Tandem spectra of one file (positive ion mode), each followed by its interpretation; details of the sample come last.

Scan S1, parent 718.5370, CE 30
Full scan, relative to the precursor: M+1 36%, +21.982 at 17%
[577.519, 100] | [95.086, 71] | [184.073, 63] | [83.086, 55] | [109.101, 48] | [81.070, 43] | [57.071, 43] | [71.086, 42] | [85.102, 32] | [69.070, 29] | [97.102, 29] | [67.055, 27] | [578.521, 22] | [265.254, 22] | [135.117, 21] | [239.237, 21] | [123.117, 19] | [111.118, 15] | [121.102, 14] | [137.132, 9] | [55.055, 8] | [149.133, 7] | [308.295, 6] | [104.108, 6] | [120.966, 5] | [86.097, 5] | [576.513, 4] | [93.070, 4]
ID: Composition C39H77NO8P+; not identified further. Confidence 1.00. It comes off at 12.9 min.
Assigned peaks: 55.055: C4H7+; 57.071: C4H9+; 67.055: C5H7+; 69.070: C5H9+; 71.086: C5H11+; 81.070: C6H9+; 83.086: C6H11+; 85.102: C6H13+; 86.097: C5H12N+; 93.070: C7H9+; 95.086: C7H11+; 97.102: C7H13+; 104.108: C5H14NO+; 109.101: C8H13+; 111.118: C8H15+; 121.102: C9H13+; 123.117: C9H15+; 135.117: C10H15+; 137.132: C10H17+; 149.133: C11H17+; 184.073: C5H15NO4P+; 239.237: C16H31O+; 265.254: C18H33O+; 308.295: C20H38NO+; 576.513: C33H71NO4P+ (loss of C6H6O4); 577.519: C37H69O4+ (loss of C2H8NO4P)

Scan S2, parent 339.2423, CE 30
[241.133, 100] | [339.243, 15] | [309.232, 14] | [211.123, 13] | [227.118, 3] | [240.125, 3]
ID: Composition C22H31N2O+; not identified further. Confidence 0.98. It comes off at 13.1 min.
Assigned peaks: 211.123: C14H15N2+ (loss of C8H16O); 241.133: C15H17N2O+ (loss of C7H14); 309.232: C21H29N2+ (loss of CH2O); 339.243: precursor

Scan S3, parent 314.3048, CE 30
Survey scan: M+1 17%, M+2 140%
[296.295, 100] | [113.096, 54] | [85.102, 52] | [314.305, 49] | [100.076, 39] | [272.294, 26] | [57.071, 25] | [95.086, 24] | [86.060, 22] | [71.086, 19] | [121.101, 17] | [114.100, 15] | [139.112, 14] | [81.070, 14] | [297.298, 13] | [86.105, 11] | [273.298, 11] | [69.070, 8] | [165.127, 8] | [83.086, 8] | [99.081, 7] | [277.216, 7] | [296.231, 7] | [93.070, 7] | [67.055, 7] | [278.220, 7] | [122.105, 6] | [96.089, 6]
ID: Likely formula C19H39NO2 ([M+H]+, ion C19H40NO2+). Confidence 0.84. It comes off at 13.1 min.
Assigned peaks: 57.071: C4H9+; 67.055: C5H7+; 69.070: C5H9+; 71.086: C5H11+; 81.070: C6H9+; 83.086: C6H11+; 85.102: C6H13+; 86.060: C4H8NO+; 93.070: C7H9+; 95.086: C7H11+; 99.081: C6H11O+; 100.076: C5H10NO+; 113.096: C7H13O+; 121.101: C9H13+ (loss of C10H27NO2); 139.112: C9H15O+ (loss of C10H25NO); 165.127: C11H17O+ (loss of C8H23NO); 272.294: C17H38NO+ (loss of C2H2O); 296.295: C19H38NO+ (loss of H2O); 314.305: precursor

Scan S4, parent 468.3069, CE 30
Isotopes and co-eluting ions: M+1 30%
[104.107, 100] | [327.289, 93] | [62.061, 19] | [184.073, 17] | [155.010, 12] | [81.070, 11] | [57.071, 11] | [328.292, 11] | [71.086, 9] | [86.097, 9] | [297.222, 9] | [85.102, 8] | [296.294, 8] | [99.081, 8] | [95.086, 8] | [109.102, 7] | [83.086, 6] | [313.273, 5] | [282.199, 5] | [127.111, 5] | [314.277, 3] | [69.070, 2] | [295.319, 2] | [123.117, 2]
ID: Composition C22H47NO7P+; not identified further. Confidence 1.00. It comes off at 13.0 min.
Assigned peaks: 57.071: C4H9+; 62.061: C2H8NO+; 71.086: C5H11+; 81.070: C6H9+; 83.086: C6H11+; 85.102: C6H13+; 86.097: C5H12N+; 95.086: C7H11+; 99.081: C6H11O+; 104.107: C5H14NO+; 109.102: C8H13+; 127.111: C8H15O+; 155.010: C3H8O5P+; 184.073: C5H15NO4P+; 296.294: C19H38NO+ (loss of C3H9O6P); 313.273: C19H37O3+ (loss of C3H10NO4P); 327.289: C20H39O3+ (loss of C2H8NO4P)

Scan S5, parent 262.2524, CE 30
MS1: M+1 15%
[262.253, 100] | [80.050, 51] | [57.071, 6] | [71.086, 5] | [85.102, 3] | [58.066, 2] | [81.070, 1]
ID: Composition C18H32N+; not identified further. Confidence 1.00. It comes off at 13.0 min.
Assigned peaks: 57.071: C4H9+; 71.086: C5H11+ (loss of C13H21N); 80.050: C5H6N+ (loss of C13H26); 85.102: C6H13+ (loss of C12H19N); 262.253: precursor

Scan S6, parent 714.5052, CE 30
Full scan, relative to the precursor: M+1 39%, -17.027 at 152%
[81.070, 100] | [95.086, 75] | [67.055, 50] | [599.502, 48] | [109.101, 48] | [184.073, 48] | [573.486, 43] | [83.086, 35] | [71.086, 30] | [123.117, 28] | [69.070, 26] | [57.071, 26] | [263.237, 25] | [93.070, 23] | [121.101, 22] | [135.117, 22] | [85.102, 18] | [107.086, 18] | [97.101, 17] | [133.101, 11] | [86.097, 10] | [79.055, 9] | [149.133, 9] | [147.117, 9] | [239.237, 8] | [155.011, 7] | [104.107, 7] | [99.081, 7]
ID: Composition C39H73NO8P+; not identified further. Confidence 0.97. It comes off at 13.0 min.
Assigned peaks: 57.071: C4H9+; 67.055: C5H7+; 69.070: C5H9+; 71.086: C5H11+; 79.055: C6H7+; 81.070: C6H9+; 83.086: C6H11+; 85.102: C6H13+; 93.070: C7H9+; 95.086: C7H11+; 97.101: C7H13+; 99.081: C6H11O+; 107.086: C8H11+; 109.101: C8H13+; 121.101: C9H13+; 123.117: C9H15+; 133.101: C10H13+; 135.117: C10H15+; 147.117: C11H15+; 149.133: C11H17+; 155.011: C3H8O5P+; 184.073: C5H15NO4P+; 239.237: C16H31O+; 263.237: C18H31O+

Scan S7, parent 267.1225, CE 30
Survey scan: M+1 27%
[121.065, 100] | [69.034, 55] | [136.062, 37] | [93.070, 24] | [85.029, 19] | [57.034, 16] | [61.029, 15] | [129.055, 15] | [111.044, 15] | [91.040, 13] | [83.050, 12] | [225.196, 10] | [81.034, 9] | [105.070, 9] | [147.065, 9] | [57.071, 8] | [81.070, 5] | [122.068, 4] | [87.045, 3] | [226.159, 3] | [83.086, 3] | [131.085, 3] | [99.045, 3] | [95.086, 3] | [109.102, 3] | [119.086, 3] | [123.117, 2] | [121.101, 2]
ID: Composition C14H19O5+; not identified further. Confidence 1.00. It comes off at 13.0 min.
Assigned peaks: 57.034: C3H5O+; 57.071: C4H9+; 61.029: C2H5O2+; 69.034: C4H5O+ (loss of C10H14O4); 81.034: C5H5O+ (loss of C9H14O4); 81.070: C6H9+ (loss of C8H10O5); 83.050: C5H7O+ (loss of C9H12O4); 85.029: C4H5O2+ (loss of C10H14O3); 91.040: C3H7O3+ (loss of C11H12O2); 93.070: C7H9+ (loss of C7H10O5); 105.070: C8H9+ (loss of C6H10O5); 111.044: C6H7O2+ (loss of C8H12O3); 121.065: C8H9O+ (loss of C6H10O4); 129.055: C6H9O3+ (loss of C8H10O2); 147.065: C6H11O4+ (loss of C8H8O)
Structure candidates for C14H20O6 [M+H-H2O]+, most likely first: Cc1ccc(C2OC(CO)C(O)C(C(O)CO)O2)cc1: 0.06; Cc1ccc(C2OCC(O)C(C(O)C(O)CO)O2)cc1: 0.06; none of these: 0.88

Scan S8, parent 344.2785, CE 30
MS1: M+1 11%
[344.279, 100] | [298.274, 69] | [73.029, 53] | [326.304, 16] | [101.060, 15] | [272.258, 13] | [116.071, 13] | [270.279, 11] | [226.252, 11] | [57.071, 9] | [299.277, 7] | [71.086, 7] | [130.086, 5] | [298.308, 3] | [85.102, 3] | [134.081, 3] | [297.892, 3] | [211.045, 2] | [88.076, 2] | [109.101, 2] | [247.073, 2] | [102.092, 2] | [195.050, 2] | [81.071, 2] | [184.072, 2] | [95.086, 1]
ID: Best ion formula, uncertain: C19H38NO4+. Confidence 0.84. It comes off at 13.1 min.
Assigned peaks: 57.071: C4H9+; 71.086: C5H11+; 73.029: C3H5O2+; 85.102: C6H13+; 101.060: C5H9O2+; 116.071: C5H10NO2+; 130.086: C6H12NO2+; 134.081: C5H12NO3+; 270.279: C17H36NO+ (loss of C2H2O3); 272.258: C16H34NO2+ (loss of C3H4O2); 298.274: C18H36NO2+ (loss of CH2O2); 344.279: precursor

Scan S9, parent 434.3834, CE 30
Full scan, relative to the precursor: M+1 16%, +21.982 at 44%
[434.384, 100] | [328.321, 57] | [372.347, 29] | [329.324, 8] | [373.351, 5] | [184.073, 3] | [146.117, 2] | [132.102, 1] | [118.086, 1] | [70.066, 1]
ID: Composition C24H52NO5+; not identified further. Confidence 0.96. It comes off at 12.9 min.
Assigned peaks: 328.321: C20H42NO2+ (loss of C4H10O3); 372.347: C22H46NO3+ (loss of C2H6O2); 434.384: precursor

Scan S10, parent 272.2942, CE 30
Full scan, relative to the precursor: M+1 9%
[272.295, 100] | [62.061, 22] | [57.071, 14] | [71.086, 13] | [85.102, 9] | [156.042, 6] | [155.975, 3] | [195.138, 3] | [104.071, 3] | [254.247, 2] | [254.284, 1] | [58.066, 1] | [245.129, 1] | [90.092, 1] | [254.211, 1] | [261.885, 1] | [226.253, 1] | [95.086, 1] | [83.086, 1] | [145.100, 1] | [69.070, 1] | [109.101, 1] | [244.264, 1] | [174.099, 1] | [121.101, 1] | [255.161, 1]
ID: Likely formula C17H37NO ([M+H]+, ion C17H38NO+). Confidence 0.95. It comes off at 12.9 min.
Assigned peaks: 57.071: C4H9+; 58.066: C3H8N+; 62.061: C2H8NO+; 71.086: C5H11+; 85.102: C6H13+ (loss of C11H25NO); 90.092: C4H12NO+ (loss of C13H26); 254.284: C17H36N+ (loss of H2O); 272.295: precursor
Structure candidates for C17H37NO [M+H]+, most likely first: CCCCCCCCCCCCCC(C)NCCO (in silico): 0.12; 2-pentadecoxyethanamine, CCCCCCCCCCCCCCCOCCN: 0.10; none of these: 0.78

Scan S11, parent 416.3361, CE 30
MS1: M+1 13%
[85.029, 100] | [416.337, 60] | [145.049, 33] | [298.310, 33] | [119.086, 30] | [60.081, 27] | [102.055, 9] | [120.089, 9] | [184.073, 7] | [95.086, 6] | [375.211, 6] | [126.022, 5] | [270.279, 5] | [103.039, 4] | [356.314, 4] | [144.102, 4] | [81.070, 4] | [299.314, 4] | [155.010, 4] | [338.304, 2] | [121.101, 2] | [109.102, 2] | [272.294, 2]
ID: acylcarnitine; CAR 16:0;O; C23H45NO5; [M+H]+. It comes off at 13.1 min.
Assigned peaks: 60.081: C3H10N+; 81.070: C6H9+; 85.029: C4H5O2+; 95.086: C7H11+; 102.055: C4H8NO2+; 103.039: C4H7O3+; 119.086: C9H11+; 144.102: C7H14NO2+; 145.049: C6H9O4+; 270.279: C17H36NO+ (loss of C6H10O4); 298.310: C19H40NO+ (loss of C4H6O4); 416.337: precursor

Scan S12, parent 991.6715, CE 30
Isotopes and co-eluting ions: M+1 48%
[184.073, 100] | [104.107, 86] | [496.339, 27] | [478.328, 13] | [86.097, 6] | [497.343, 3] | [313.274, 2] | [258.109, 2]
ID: Composition C48H101N2O14P2+; not identified further. Confidence 0.98. It comes off at 12.9 min.
Assigned peaks: 86.097: C5H12N+; 104.107: C5H14NO+; 184.073: C5H15NO4P+; 478.328: C24H49NO6P+

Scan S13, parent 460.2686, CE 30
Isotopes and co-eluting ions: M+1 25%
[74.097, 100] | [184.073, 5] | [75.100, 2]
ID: The ion is best explained as C26H38NO6+. It comes off at 13.0 min.
Assigned peaks: 74.097: C4H12N+

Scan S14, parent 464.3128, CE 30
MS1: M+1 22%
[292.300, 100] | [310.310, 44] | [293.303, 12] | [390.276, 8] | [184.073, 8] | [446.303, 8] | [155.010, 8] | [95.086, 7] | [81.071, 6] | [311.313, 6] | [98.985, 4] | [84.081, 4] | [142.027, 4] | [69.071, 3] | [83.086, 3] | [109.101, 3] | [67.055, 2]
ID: Likely formula C23H46NO6P ([M+H]+, ion C23H47NO6P+). Confidence 0.97. It comes off at 13.1 min.
Assigned peaks: 81.071: C6H9+; 95.086: C7H11+; 98.985: H4O4P+; 184.073: C5H15NO4P+; 292.300: C20H38N+ (loss of C3H9O6P); 310.310: C20H40NO+ (loss of C3H7O5P); 446.303: C23H45NO5P+ (loss of H2O)
Structure candidates for C23H46NO6P [M+H]+, most likely first: CCCCCC=CCC=CCCCCCCCCNCCOP(=O)(O)OCC(O)CO (in silico): 0.13; none of these: 0.87

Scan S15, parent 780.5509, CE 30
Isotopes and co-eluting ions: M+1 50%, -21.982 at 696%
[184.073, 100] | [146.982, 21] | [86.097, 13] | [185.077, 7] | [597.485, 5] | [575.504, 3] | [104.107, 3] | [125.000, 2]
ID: Composition C42H80NNaO8P+; not identified further. Likely class: Glycerophospholipids. Another ion of the same compound would help confirm this. Confidence 0.93. It comes off at 12.9 min.
Assigned peaks: 86.097: C5H12N+; 146.982: C2H5NaO4P+

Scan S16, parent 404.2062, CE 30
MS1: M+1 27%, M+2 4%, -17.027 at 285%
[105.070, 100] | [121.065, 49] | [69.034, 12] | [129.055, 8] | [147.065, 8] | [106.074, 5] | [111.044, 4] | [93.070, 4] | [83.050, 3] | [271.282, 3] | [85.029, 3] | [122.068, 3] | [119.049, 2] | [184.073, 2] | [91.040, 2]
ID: Likely formula C22H26O6 ([M+NH4]+, ion C22H30NO6+). Confidence 0.98. It comes off at 13.0 min.
Assigned peaks: 69.034: C4H5O+; 105.070: C8H9+; 111.044: C6H7O2+; 121.065: C8H9O+; 129.055: C6H9O3+; 147.065: C6H11O4+
Structure candidates for C22H26O6 [M+NH4]+, most likely first: Cc1ccc(C2OC3COC(c4ccc(C)cc4)OC3C(C(O)CO)O2)cc1: 0.47; Cc1ccc(C2OCC(C(O)C(O)C3COC(c4ccc(C)cc4)O3)O2)cc1: 0.09; Cc1ccccc1C1OC2COC(c3ccccc3C)OC2C(C(O)CO)O1: 0.04; Cc1ccc(C2OCC(C3OC(c4ccc(C)cc4)OC3C(O)CO)O2)cc1: 0.03; none of these: 0.37

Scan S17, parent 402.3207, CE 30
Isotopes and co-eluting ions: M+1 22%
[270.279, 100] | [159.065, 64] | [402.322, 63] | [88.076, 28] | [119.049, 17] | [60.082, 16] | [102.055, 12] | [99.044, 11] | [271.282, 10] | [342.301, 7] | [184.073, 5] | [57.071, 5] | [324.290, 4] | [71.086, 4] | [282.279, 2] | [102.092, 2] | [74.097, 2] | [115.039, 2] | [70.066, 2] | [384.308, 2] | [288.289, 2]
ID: Best ion formula, uncertain: C22H44NO5+. Confidence 0.63. It comes off at 12.9 min.
Assigned peaks: 57.071: C4H9+; 60.082: C3H10N+; 71.086: C5H11+; 88.076: C4H10NO+; 99.044: C5H7O2+; 102.055: C4H8NO2+; 119.049: C8H7O+; 159.065: C7H11O4+; 270.279: C17H36NO+ (loss of C5H8O4); 324.290: C20H38NO2+ (loss of C2H6O3); 342.301: C20H40NO3+ (loss of C2H4O2); 402.322: precursor

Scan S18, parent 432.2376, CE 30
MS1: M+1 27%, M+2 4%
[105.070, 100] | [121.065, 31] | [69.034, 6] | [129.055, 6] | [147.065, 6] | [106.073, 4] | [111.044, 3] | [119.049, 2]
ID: Likely formula C24H30O6 ([M+NH4]+, ion C24H34NO6+). Confidence 0.99. It comes off at 13.0 min.
Assigned peaks: 69.034: C4H5O+; 105.070: C8H9+; 121.065: C8H9O+; 129.055: C6H9O3+; 147.065: C6H11O4+

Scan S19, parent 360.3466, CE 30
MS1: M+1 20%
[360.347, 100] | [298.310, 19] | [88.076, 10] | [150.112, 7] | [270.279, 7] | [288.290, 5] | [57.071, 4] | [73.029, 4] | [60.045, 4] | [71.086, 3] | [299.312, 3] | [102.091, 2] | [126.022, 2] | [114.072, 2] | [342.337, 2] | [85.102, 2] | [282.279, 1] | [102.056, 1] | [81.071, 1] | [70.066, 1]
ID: Composition C21H46NO3+; not identified further. Confidence 0.90. It comes off at 13.0 min.
Assigned peaks: 57.071: C4H9+; 60.045: C2H6NO+; 71.086: C5H11+; 73.029: C3H5O2+; 85.102: C6H13+; 88.076: C4H10NO+; 102.091: C5H12NO+; 150.112: C6H16NO3+; 270.279: C17H36NO+ (loss of C4H10O2); 288.290: C17H38NO2+ (loss of C4H8O); 298.310: C19H40NO+ (loss of C2H6O2); 342.337: C21H44NO2+ (loss of H2O); 360.347: precursor

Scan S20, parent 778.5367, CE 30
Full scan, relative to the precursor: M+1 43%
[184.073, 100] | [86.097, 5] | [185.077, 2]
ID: PC 36:6, C44H76NO8P, [M+H]+; phosphatidylcholine by its class-specific fragments. It comes off at 12.9 min.
Assigned peaks: 86.097: C5H12N+; 184.073: C5H15NO4P+

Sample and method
Organism: Mus musculus
Mass spectrometer: Thermo Q Exactive Orbitrap
Sample: material: kidney; treatment: sham surgery; strain: C57BL/6; time: day 21 after surgery; method: positive mode; chromatography: Reversed phase; ACQUITY UPLC® HSS T3 column
Data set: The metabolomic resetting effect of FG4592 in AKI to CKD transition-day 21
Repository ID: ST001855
